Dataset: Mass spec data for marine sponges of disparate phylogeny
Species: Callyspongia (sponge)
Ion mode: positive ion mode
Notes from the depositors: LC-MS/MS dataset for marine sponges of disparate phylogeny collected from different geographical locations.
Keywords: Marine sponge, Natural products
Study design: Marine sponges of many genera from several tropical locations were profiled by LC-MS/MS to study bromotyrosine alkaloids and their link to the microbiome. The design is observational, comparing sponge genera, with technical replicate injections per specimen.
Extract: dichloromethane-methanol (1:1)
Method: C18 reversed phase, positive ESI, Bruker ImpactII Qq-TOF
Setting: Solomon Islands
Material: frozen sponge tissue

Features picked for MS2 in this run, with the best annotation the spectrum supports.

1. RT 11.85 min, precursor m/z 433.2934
{"MZ": [143.0699,433.2954,291.2315,125.0596,95.0854,97.0647,119.0852,83.0488,133.1007,144.0736,175.1475,107.0853,135.1168,273.2218,81.0699,93.0697,109.1006,121.1009,415.2851,105.0694,91.0545,235.1691,354.2249,147.1164,161.1323,159.1165,145.1010,149.1323], "ab": [1.00,0.77,0.22,0.15,0.15,0.15,0.14,0.12,0.12,0.11,0.10,0.10,0.10,0.09,0.09,0.09,0.09,0.08,0.07,0.07,0.07,0.07,0.06,0.06,0.06,0.06,0.06,0.05], "annotation": ["C7H11O3+","C26H41O5+ precursor","C19H31O2+ (loss of C7H10O3)","C7H9O2+","C7H11+","C6H9O+","C9H11+","C5H7O+","C10H13+","","C13H19+","C8H11+","C10H15+","C19H29O+ (loss of C7H12O4)","C6H9+","C7H9+","C8H13+","C9H13+","C26H39O4+ (loss of H2O)","C8H9+","C7H7+","C15H23O2+ (loss of C11H18O3)","","C11H15+","C12H17+","C12H15+","C11H13+","C11H17+"]}
-> Composition C26H41O5+; not identified further.

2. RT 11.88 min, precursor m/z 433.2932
{"MZ": [143.0700,433.2954,374.2690,291.2318,125.0592,95.0854,121.1009,83.0492,135.1161,109.1011,107.0853,119.0851,133.1006,97.0648,175.1473,273.2209,159.1162,93.0698,105.0701,354.2253,91.0541,416.2262,147.1167,375.2721,415.2843,161.1324,235.1688,81.0704], "ab": [1.00,0.82,0.26,0.20,0.18,0.14,0.13,0.13,0.13,0.12,0.12,0.12,0.11,0.11,0.11,0.10,0.10,0.09,0.09,0.09,0.09,0.08,0.08,0.08,0.08,0.07,0.07,0.06], "annotation": ["C7H11O3+","C26H41O5+ precursor","","C19H31O2+ (loss of C7H10O3)","C7H9O2+","C7H11+","C9H13+","C5H7O+","C10H15+","C8H13+","C8H11+","C9H11+","C10H13+","C6H9O+","C13H19+","C19H29O+ (loss of C7H12O4)","C12H15+","C7H9+","C8H9+","","C7H7+","","C11H15+","","C26H39O4+ (loss of H2O)","C12H17+","C15H23O2+ (loss of C11H18O3)","C6H9+"]}
-> Composition C26H41O5+; not identified further.

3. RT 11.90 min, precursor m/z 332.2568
{"MZ": [332.2587,121.0643,195.1744,97.0643,93.0696,103.0540,122.0680,91.0543,95.0859,196.1777,121.1007,119.0855,109.1004,107.0846,138.0906,236.1468], "ab": [1.00,0.55,0.42,0.08,0.07,0.06,0.05,0.05,0.05,0.05,0.04,0.04,0.04,0.04,0.03,0.03], "annotation": ["C21H34NO2+ precursor","C8H9O+","C13H23O+ (loss of C8H11NO)","C6H9O+","C7H9+","C8H7+","","C7H7+","C7H11+","","C9H13+","C9H11+","C8H13+","C8H11+","C8H12NO+ (loss of C13H22O)",""]}
-> Composition C21H34NO2+; not identified further. Likely class: Phenols.

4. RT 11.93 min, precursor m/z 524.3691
{"MZ": [184.0728,524.3712,104.1068,205.1219,124.9995,86.0963,185.0761], "ab": [1.00,0.80,0.48,0.19,0.13,0.13,0.05], "annotation": ["C5H15NO4P+","C26H55NO7P+ precursor","C5H14NO+","C13H17O2+","C2H6O4P+","C5H12N+",""]}
-> Lipid: LPC 18:0 (C26H54NO7P, [M+H]+). The spectrum gives chain length, not branching or attachment site.

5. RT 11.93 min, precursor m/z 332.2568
{"MZ": [332.2583,121.0643,195.1738,93.0697,196.1777,103.0542,122.0678,91.0540,97.0645,69.0334,107.0853,83.0859], "ab": [1.00,0.47,0.39,0.06,0.05,0.04,0.04,0.03,0.03,0.03,0.03,0.02], "annotation": ["C21H34NO2+ precursor","C8H9O+","C13H23O+ (loss of C8H11NO)","C7H9+","","C8H7+","","C7H7+","C6H9O+","C4H5O+","C8H11+","C6H11+"]}
-> Composition C21H34NO2+; not identified further. Likely class: Phenols.

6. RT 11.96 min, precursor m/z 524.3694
{"MZ": [524.3716,184.0729,104.1068,124.9993,86.0963,205.1218,185.0762,473.2198], "ab": [1.00,0.98,0.50,0.13,0.11,0.10,0.05,0.04], "annotation": ["C26H55NO7P+ precursor","C5H15NO4P+","C5H14NO+","C2H6O4P+","C5H12N+","C13H17O2+","",""]}
-> [M+H]+ of LPC 18:0, C26H54NO7P (rule-based lipid annotation). Branching and the place of the chain on the backbone are not determined.

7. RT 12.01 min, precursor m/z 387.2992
{"MZ": [387.3009,160.0754,159.0912,177.1016,385.2350,161.0781,109.1008,118.0862,132.0804], "ab": [1.00,0.73,0.48,0.37,0.13,0.07,0.06,0.05,0.05], "annotation": ["C24H39N2O2+ precursor","C10H10NO+","C10H11N2+","C10H13N2O+","","","C8H13+","C5H12NO2+","C9H10N+"]}
-> Ion C24H39N2O2+, likely [M+H]+ of C24H38N2O2; structure open. Likely class: Indoles and derivatives.
Possible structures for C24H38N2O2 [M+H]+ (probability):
0.11 N-[2-(5-hydroxy-1H-indol-3-yl)ethyl]tetradecanamide, CCCCCCCCCCCCCC(=O)NCCc1c[nH]c2ccc(O)cc12 (in silico)
0.89 none of these

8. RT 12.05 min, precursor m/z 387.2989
{"MZ": [387.3008,160.0750,159.0912,177.1018,161.0775,121.0651,385.2342,178.1047,132.0438,132.0804,385.2906,95.0851,81.0695], "ab": [1.00,0.68,0.45,0.41,0.09,0.07,0.06,0.06,0.05,0.05,0.05,0.04,0.04], "annotation": ["C24H39N2O2+ precursor","C10H10NO+","C10H11N2+","C10H13N2O+","","C8H9O+","","","C8H6NO+","C9H10N+","","C7H11+","C6H9+"]}
-> Ion C24H39N2O2+, likely [M+H]+ of C24H38N2O2; structure open. Likely class: Indoles and derivatives.
Possible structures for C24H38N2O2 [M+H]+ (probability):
0.11 N-[2-(5-hydroxy-1H-indol-3-yl)ethyl]tetradecanamide, CCCCCCCCCCCCCC(=O)NCCc1c[nH]c2ccc(O)cc12 (in silico)
0.89 none of these

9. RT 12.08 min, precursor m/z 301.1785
{"MZ": [301.1796,185.1320,159.1161,144.0924,145.1003,131.0849,143.0848,269.1531,129.0688,107.0486,105.0698,117.0693,157.1005,186.1358,119.0856,133.1003,91.0540,183.1160,171.1154,223.1473,130.0764,209.1328,113.0960,170.1082,161.1311,128.0608,181.0995,142.0772], "ab": [1.00,0.64,0.61,0.22,0.22,0.22,0.20,0.15,0.14,0.14,0.14,0.13,0.13,0.12,0.11,0.10,0.09,0.08,0.08,0.08,0.07,0.07,0.07,0.06,0.06,0.06,0.06,0.05], "annotation": ["C19H25O3+ precursor","C14H17+ (loss of C5H8O3)","C12H15+ (loss of C7H10O3)","C11H12+•","C11H13+ (loss of C8H12O3)","C10H11+ (loss of C9H14O3)","C11H11+ (loss of C8H14O3)","C18H21O2+ (loss of CH4O)","C10H9+ (loss of C9H16O3)","C7H7O+ (loss of C12H18O2)","C8H9+ (loss of C11H16O3)","C9H9+ (loss of C10H16O3)","C12H13+ (loss of C7H12O3)","","C9H11+ (loss of C10H14O3)","C10H13+ (loss of C9H12O3)","C7H7+","C14H15+ (loss of C5H10O3)","C13H15+ (loss of C6H10O3)","C17H19+ (loss of C2H6O3)","C10H10+•","C16H17+ (loss of C3H8O3)","C7H13O+ (loss of C12H12O2)","","C12H17+ (loss of C7H8O3)","","",""]}
-> Best ion formula, uncertain: C19H25O3+.
Possible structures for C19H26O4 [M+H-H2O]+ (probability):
0.10 COC1=CC(=O)OC(CCC2C(C)C=CC3=CCCC(O)C32)C1 (in silico)
0.03 COC1=CC(=O)OC(CCC2C(C)C=CC3=CC(O)CCC32)C1 (in silico)
0.87 none of these

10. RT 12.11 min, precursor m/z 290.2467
{"MZ": [290.2475,105.0696,122.0963,95.0855,271.2414,106.0726,107.0847,79.0543,109.1013,121.1004,103.0539,149.1326,133.0999,93.0698], "ab": [1.00,0.54,0.14,0.06,0.06,0.05,0.04,0.04,0.04,0.04,0.04,0.04,0.03,0.03], "annotation": ["C19H32NO+ precursor","C8H9+ (loss of C11H23NO)","C8H12N+ (loss of C11H20O)","C7H11+ (loss of C12H21NO)","","","C8H11+ (loss of C11H21NO)","C6H7+","C8H13+ (loss of C11H19NO)","C9H13+ (loss of C10H19NO)","C8H7+ (loss of C11H25NO)","C11H17+ (loss of C8H15NO)","C10H13+ (loss of C9H19NO)","C7H9+ (loss of C12H23NO)"]}
-> Ion C19H32NO+, likely [M+H]+ of C19H31NO; structure open. Likely class: Fatty Acyls.
Possible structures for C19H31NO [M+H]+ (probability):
0.17 N-(2-phenylethyl)undecanamide, CCCCCCCCCCC(=O)NCCc1ccccc1 (in silico)
0.83 none of these

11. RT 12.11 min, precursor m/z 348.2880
{"MZ": [348.2894,121.0644,138.0907,346.2383,170.1170,93.0698,107.0853,91.0541,149.1317,122.0673,103.0534,121.1006,81.0697,105.0689,95.0856,109.1008], "ab": [1.00,0.79,0.22,0.21,0.13,0.11,0.08,0.06,0.06,0.06,0.06,0.04,0.04,0.04,0.04,0.04], "annotation": ["C22H38NO2+ precursor","C8H9O+","C8H12NO+","","C9H16NO2+ (loss of C13H22)","C7H9+","C8H11+","C7H7+","C11H17+ (loss of C11H21NO2)","","C8H7+","C9H13+","C6H9+","C8H9+","C7H11+","C8H13+"]}
-> Composition C22H38NO2+; not identified further. Likely class: Phenols.

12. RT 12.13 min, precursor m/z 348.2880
{"MZ": [348.2900,121.0645,138.0907,346.2379,93.0694,122.0681,170.1171,107.0854,103.0542,91.0538,95.0854], "ab": [1.00,0.73,0.20,0.12,0.08,0.06,0.06,0.05,0.05,0.05,0.03], "annotation": ["C22H38NO2+ precursor","C8H9O+","C8H12NO+","","C7H9+","","C9H16NO2+ (loss of C13H22)","C8H11+","C8H7+","C7H7+","C7H11+"]}
-> Composition C22H38NO2+; not identified further. Likely class: Phenols.

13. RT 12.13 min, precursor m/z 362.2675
{"MZ": [195.1738,362.2690,151.0750,196.1773,107.0486,168.1016,69.0338], "ab": [1.00,0.31,0.15,0.14,0.11,0.07,0.04], "annotation": ["C13H23O+ (loss of C9H13NO2)","C22H36NO3+ precursor","C9H11O2+","","C7H7O+","C9H14NO2+ (loss of C13H22O)","C4H5O+"]}
-> Composition C22H36NO3+; not identified further. Likely class: Phenols.

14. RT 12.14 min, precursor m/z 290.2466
{"MZ": [290.2476,105.0697,122.0966,95.0852,271.2427,109.1011,106.0728,288.2399,121.1009,145.0999], "ab": [1.00,0.57,0.13,0.07,0.06,0.06,0.05,0.05,0.04,0.04], "annotation": ["C19H32NO+ precursor","C8H9+ (loss of C11H23NO)","C8H12N+ (loss of C11H20O)","C7H11+ (loss of C12H21NO)","","C8H13+ (loss of C11H19NO)","","","C9H13+ (loss of C10H19NO)","C11H13+ (loss of C8H19NO)"]}
-> Ion C19H32NO+, likely [M+H]+ of C19H31NO; structure open. Likely class: Fatty Acyls.
Possible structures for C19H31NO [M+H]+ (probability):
0.17 N-(2-phenylethyl)undecanamide, CCCCCCCCCCC(=O)NCCc1ccccc1 (in silico)
0.83 none of these

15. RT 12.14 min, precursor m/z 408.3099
{"MZ": [390.3008,408.3117,391.3041,95.0853,109.1009,107.0854,121.1009,81.0699,247.2425,310.2016,123.1164,135.1165,149.1323,275.2372,93.0697,163.1478,119.0849,137.1320,392.3065,116.0702], "ab": [1.00,0.36,0.28,0.21,0.18,0.15,0.14,0.12,0.11,0.11,0.11,0.10,0.08,0.08,0.08,0.07,0.05,0.05,0.05,0.04], "annotation": ["C24H40NO3+ (loss of H2O)","C24H42NO4+ precursor","","C7H11+","C8H13+","C8H11+","C9H13+","C6H9+","C18H31+ (loss of C6H11NO4)","C17H28NO4+ (loss of C7H14)","C9H15+","C10H15+","C11H17+","C19H31O+ (loss of C5H11NO3)","C7H9+","C12H19+","C9H11+","C10H17+","","C5H10NO2+"]}
-> Ion C24H42NO4+, likely [M+H]+ of C24H41NO4; structure open.

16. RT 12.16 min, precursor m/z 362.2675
{"MZ": [195.1739,362.2689,196.1776,151.0750,107.0490,168.1013], "ab": [1.00,0.34,0.14,0.13,0.06,0.06], "annotation": ["C13H23O+ (loss of C9H13NO2)","C22H36NO3+ precursor","","C9H11O2+","C7H7O+","C9H14NO2+ (loss of C13H22O)"]}
-> Composition C22H36NO3+; not identified further. Likely class: Phenols.

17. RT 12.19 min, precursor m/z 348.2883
{"MZ": [348.2896,121.0643,138.0909,122.0680,93.0696,103.0540,346.2379,170.1170,91.0540], "ab": [1.00,0.67,0.20,0.07,0.06,0.05,0.04,0.03,0.03], "annotation": ["C22H38NO2+ precursor","C8H9O+","C8H12NO+","","C7H9+","C8H7+","","C9H16NO2+ (loss of C13H22)","C7H7+"]}
-> Composition C22H38NO2+; not identified further. Likely class: Phenols.

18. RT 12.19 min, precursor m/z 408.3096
{"MZ": [390.3006,408.3115,391.3038,95.0853,109.1010,107.0850,121.1009,123.1166,81.0696,247.2420,310.2018,406.2512,135.1162,149.1319,275.2365,163.1475,93.0697,105.0691,137.1321,175.1112,116.0707,97.1010,293.2470], "ab": [1.00,0.39,0.28,0.19,0.17,0.15,0.14,0.12,0.12,0.12,0.11,0.09,0.08,0.07,0.06,0.06,0.06,0.06,0.05,0.05,0.04,0.04,0.04], "annotation": ["C24H40NO3+ (loss of H2O)","C24H42NO4+ precursor","","C7H11+","C8H13+","C8H11+","C9H13+","C9H15+","C6H9+","C18H31+ (loss of C6H11NO4)","C17H28NO4+ (loss of C7H14)","","C10H15+","C11H17+","C19H31O+ (loss of C5H11NO3)","C12H19+","C7H9+","C8H9+","C10H17+","C12H15O+","C5H10NO2+","C7H13+","C19H33O2+ (loss of C5H9NO2)"]}
-> Ion C24H42NO4+, likely [M+H]+ of C24H41NO4; structure open.

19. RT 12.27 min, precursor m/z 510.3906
{"MZ": [510.3921,104.1067,184.0730,124.9994,86.0964,127.0750,383.3274,105.1101,166.0626,256.2263], "ab": [1.00,0.74,0.37,0.16,0.11,0.11,0.04,0.04,0.04,0.04], "annotation": ["C26H57NO6P+ precursor","C5H14NO+","C5H15NO4P+","C2H6O4P+","C5H12N+","","","","C5H13NO3P+",""]}
-> C26H56NO6P, seen as [M+H]+: LPC O-18:0. Class: ether lysophosphatidylcholine.

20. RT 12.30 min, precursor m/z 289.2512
{"MZ": [289.2526,271.2418,107.0852,95.0851,123.1162,109.1009,287.2367,121.1009,93.0695,135.1164,119.0852,81.0699,105.0695,147.1161,133.1008,149.1319,159.1162,137.1318,189.1633,215.1791,161.1317,269.2267,163.1474,145.1007,175.1472,272.2448,173.1324,201.1636], "ab": [1.00,0.70,0.48,0.47,0.47,0.45,0.38,0.37,0.35,0.35,0.34,0.33,0.30,0.27,0.26,0.24,0.24,0.21,0.20,0.19,0.18,0.17,0.17,0.16,0.14,0.14,0.14,0.13], "annotation": ["C20H33O+ precursor","C20H31+ (loss of H2O)","C8H11+ (loss of C12H22O)","C7H11+ (loss of C13H22O)","C9H15+ (loss of C11H18O)","C8H13+ (loss of C12H20O)","","C9H13+ (loss of C11H20O)","C7H9+ (loss of C13H24O)","C10H15+ (loss of C10H18O)","C9H11+ (loss of C11H22O)","C6H9+","C8H9+ (loss of C12H24O)","C11H15+ (loss of C9H18O)","C10H13+ (loss of C10H20O)","C11H17+ (loss of C9H16O)","C12H15+ (loss of C8H18O)","C10H17+ (loss of C10H16O)","C14H21+ (loss of C6H12O)","C16H23+ (loss of C4H10O)","C12H17+ (loss of C8H16O)","","C12H19+ (loss of C8H14O)","C11H13+ (loss of C9H20O)","C13H19+ (loss of C7H14O)","","C13H17+ (loss of C7H16O)","C15H21+ (loss of C5H12O)"]}
-> Composition C20H33O+; not identified further.
